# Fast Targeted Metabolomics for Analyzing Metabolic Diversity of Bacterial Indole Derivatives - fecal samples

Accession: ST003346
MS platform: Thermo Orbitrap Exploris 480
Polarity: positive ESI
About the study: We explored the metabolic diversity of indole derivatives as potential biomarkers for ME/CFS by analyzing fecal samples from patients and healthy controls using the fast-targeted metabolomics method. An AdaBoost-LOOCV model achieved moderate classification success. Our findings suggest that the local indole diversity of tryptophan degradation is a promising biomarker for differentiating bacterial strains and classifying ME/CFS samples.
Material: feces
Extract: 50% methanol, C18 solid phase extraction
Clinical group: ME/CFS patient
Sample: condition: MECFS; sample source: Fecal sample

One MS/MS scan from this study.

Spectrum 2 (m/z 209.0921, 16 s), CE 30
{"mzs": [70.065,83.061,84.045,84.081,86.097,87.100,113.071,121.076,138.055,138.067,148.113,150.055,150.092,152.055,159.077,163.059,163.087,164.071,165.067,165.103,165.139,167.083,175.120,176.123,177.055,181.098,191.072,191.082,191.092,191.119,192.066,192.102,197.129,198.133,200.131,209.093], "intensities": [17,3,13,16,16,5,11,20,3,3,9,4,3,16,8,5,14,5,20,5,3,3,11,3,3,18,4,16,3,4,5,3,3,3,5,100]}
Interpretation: Ion C10H13N2O3+, likely [M+H]+ of C10H12N2O3; structure open.
Assigned peaks: 70.065 C4H8N+; 83.061 C4H7N2+; 84.045 C4H6NO+; 84.081 C5H10N+; 113.071 C5H9N2O+ (C5H4O2 lost); 121.076 C7H9N2+ (C3H4O3 lost); 138.055 C7H8NO2+ (C3H5NO lost); 150.055 C8H8NO2+ (C2H5NO lost); 150.092 C9H12NO+ (CHNO2 lost); 159.077 C6H11N2O3+ (C4H2 lost); 163.087 C9H11N2O+ (CH2O2 lost); 164.071 C9H10NO2+ (CH3NO lost); 165.067 C8H9N2O2+ (C2H4O lost); 165.103 C9H13N2O+ (CO2 lost); 167.083 C8H11N2O2+ (C2H2O lost); 181.098 C9H13N2O2+ (CO lost); 191.082 C10H11N2O2+ (H2O lost); 192.066 C10H10NO3+ (NH3 lost); 209.093 precursor
